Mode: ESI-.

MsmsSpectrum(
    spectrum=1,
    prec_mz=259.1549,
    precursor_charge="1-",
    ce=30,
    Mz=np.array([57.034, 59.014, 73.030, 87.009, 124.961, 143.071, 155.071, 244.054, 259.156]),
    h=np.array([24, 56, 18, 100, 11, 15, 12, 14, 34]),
    annotation=["C3H5O-", "C2H3O2-", "C3H5O2-", "C3H3O3-", "", "C7H11O3-", "C8H11O3-", "", "C13H23O5- precursor"]
)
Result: Ion formula C13H23O5-; adduct and structure open. Confidence 1.00. RT 4.8 min.

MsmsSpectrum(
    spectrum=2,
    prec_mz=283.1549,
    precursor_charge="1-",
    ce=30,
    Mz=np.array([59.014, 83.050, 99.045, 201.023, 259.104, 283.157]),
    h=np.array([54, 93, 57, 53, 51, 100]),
    annotation=["C2H3O2-", "C5H7O-", "C5H7O2-", "", "", "C15H23O5- precursor"]
)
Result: Ion formula C15H23O5-; adduct and structure open. Confidence 0.99. RT 4.8 min.

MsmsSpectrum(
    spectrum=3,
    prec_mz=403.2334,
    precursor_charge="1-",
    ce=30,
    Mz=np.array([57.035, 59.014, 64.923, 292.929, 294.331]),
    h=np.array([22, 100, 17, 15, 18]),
    annotation=["C3H5O-", "C2H3O2-", "", "", ""]
)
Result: Ion formula C20H35O8-; adduct and structure open. Confidence 0.95. RT 4.8 min.

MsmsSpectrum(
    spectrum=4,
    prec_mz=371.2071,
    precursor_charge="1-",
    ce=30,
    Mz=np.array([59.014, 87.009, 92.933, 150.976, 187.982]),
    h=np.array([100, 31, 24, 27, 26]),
    annotation=["C2H3O2-", "C3H3O3-", "", "", ""]
)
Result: Ion formula C19H31O7-; adduct and structure open. Confidence 0.95. RT 4.8 min.

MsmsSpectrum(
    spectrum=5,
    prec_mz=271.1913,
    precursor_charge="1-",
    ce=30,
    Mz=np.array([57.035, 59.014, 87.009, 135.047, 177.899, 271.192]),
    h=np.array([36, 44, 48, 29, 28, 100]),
    annotation=["C3H5O-", "C2H3O2-", "C3H3O3-", "", "", "C15H27O4- precursor"]
)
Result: Ion formula C15H27O4-; adduct and structure open. Confidence 0.98. RT 4.8 min.

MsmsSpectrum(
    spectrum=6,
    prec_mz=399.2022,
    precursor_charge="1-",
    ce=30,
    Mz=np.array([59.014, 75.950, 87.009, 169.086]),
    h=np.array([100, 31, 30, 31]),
    annotation=["C2H3O2-", "", "C3H3O3-", ""]
)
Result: Ion formula C20H31O8-; adduct and structure open. Confidence 0.91. RT 4.8 min.

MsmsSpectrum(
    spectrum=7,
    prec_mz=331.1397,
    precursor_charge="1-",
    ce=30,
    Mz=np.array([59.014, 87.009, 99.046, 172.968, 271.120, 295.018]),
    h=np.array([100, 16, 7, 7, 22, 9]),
    annotation=["C2H3O2-", "C3H3O3-", "C5H7O2-", "", "", ""]
)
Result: Ion formula C15H23O8-; adduct and structure open. Confidence 0.99. RT 4.8 min.

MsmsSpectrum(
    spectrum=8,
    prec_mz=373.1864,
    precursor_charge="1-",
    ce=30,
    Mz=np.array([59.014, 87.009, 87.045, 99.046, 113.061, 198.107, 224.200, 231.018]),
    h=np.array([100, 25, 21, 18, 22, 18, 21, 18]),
    annotation=["C2H3O2-", "C3H3O3-", "C4H7O2-", "C5H7O2-", "C6H9O2-", "", "", ""]
)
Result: Ion formula C18H29O8-; adduct and structure open. Confidence 0.91. RT 4.8 min.

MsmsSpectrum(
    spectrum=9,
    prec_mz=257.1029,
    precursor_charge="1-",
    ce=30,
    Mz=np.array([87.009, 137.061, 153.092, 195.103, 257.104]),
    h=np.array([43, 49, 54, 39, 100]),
    annotation=["C3H3O3-", "C8H9O2-", "C9H13O2-", "C11H15O3- loss of CH2O3", "C12H17O6- precursor"]
)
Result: Ion formula C12H17O6-; adduct and structure open. Confidence 0.99. RT 4.8 min.

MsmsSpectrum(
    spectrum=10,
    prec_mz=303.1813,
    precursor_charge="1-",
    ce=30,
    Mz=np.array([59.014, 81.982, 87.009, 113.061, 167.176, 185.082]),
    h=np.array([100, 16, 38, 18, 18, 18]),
    annotation=["C2H3O2-", "", "C3H3O3-", "C6H9O2-", "", "C9H13O4-"]
)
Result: Ion formula C15H27O6-; adduct and structure open. Confidence 0.98. RT 4.8 min.

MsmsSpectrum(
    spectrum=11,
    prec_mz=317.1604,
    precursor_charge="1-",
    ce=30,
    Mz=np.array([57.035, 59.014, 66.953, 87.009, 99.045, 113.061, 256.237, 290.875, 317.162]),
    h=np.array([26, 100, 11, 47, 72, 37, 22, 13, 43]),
    annotation=["C3H5O-", "C2H3O2-", "", "C3H3O3-", "C5H7O2-", "C6H9O2-", "", "", "C15H25O7- precursor"]
)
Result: Ion formula C15H25O7-; adduct and structure open. Confidence 0.92. RT 4.8 min.

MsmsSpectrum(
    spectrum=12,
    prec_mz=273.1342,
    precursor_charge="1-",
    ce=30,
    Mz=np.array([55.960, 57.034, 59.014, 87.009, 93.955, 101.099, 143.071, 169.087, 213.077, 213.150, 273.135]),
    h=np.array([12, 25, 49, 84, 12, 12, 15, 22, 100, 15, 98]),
    annotation=["", "C3H5O-", "C2H3O2-", "C3H3O3-", "", "", "C7H11O3-", "C9H13O3-", "C10H13O5- loss of C3H8O", "", "C13H21O6- precursor"]
)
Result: Ion formula C13H21O6-; adduct and structure open. Confidence 1.00. RT 4.8 min.

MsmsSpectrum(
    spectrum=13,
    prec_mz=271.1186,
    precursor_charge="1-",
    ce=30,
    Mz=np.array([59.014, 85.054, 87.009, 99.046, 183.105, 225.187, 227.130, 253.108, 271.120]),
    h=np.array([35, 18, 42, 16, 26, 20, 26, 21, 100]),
    annotation=["C2H3O2-", "", "C3H3O3-", "C5H7O2-", "", "", "C12H19O4- loss of CO2", "C13H17O5- loss of H2O", "C13H19O6- precursor"]
)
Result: Ion formula C13H19O6-; adduct and structure open. Confidence 0.99. RT 4.8 min.

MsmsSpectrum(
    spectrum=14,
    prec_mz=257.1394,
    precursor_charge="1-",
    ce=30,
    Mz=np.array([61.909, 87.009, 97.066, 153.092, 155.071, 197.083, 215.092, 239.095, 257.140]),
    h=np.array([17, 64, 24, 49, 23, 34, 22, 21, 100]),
    annotation=["", "C3H3O3-", "C6H9O-", "C9H13O2-", "C8H11O3-", "", "C10H15O5- loss of C3H6", "", "C13H21O5- precursor"]
)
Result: Ion formula C13H21O5-; adduct and structure open. Confidence 0.97. RT 4.8 min.

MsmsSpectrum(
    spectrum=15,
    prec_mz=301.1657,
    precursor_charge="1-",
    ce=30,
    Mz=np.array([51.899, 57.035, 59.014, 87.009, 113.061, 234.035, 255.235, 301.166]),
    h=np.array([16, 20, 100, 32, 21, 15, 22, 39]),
    annotation=["", "C3H5O-", "C2H3O2-", "C3H3O3-", "C6H9O2-", "", "", "C15H25O6- precursor"]
)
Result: Ion formula C15H25O6-; adduct and structure open. Confidence 1.00. RT 4.8 min.

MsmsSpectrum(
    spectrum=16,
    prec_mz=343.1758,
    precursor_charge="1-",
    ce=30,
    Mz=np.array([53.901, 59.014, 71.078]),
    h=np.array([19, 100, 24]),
    annotation=["", "C2H3O2-", ""]
)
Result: Ion formula C17H27O7-; adduct and structure open. Confidence 0.93. RT 4.9 min.

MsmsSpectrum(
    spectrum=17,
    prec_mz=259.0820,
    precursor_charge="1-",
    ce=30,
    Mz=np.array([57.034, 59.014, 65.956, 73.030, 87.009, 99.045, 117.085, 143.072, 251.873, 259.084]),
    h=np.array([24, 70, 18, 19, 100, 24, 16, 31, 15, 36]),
    annotation=["C3H5O-", "C2H3O2-", "", "C3H5O2-", "C3H3O3-", "C5H7O2-", "", "C7H11O3-", "", "C11H15O7- precursor"]
)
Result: Ion formula C11H15O7-; adduct and structure open. Confidence 0.99. RT 4.9 min.

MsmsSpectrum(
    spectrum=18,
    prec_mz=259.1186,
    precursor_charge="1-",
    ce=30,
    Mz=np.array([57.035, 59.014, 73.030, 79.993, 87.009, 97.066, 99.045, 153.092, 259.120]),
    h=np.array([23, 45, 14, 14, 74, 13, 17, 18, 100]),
    annotation=["C3H5O-", "C2H3O2-", "C3H5O2-", "", "C3H3O3-", "C6H9O-", "C5H7O2-", "C9H13O2-", "C12H19O6- precursor"]
)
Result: Ion formula C12H19O6-; adduct and structure open. Confidence 1.00. RT 4.9 min.

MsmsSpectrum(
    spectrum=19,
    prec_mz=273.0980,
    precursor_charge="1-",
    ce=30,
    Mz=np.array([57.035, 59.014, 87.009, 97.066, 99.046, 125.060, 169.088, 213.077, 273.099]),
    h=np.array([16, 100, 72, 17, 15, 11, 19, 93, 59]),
    annotation=["C3H5O-", "C2H3O2-", "C3H3O3-", "C6H9O-", "", "C7H9O2-", "C9H13O3-", "C10H13O5- loss of C2H4O2", "C12H17O7- precursor"]
)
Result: Ion formula C12H17O7-; adduct and structure open. Confidence 0.99. RT 4.9 min.

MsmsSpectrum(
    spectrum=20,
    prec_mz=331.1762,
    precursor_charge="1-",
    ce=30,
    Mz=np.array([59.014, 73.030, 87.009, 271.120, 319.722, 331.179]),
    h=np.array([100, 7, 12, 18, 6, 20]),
    annotation=["C2H3O2-", "C3H5O2-", "C3H3O3-", "", "", "C16H27O7- precursor"]
)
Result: Ion formula C16H27O7-; adduct and structure open. Confidence 0.98. RT 4.9 min.

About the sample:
Source: Caenorhabditis elegans
Mass spectrometer: Thermo Orbitrap ID-X Tribrid
Medium: NGM plates with OP50, 51 mM NaCl
Genotype: osm-8(dr170) mutant
Time: day 1 adult
Material: whole worms (day 1 adults)
Method: negative mode lipidomics, C18
Run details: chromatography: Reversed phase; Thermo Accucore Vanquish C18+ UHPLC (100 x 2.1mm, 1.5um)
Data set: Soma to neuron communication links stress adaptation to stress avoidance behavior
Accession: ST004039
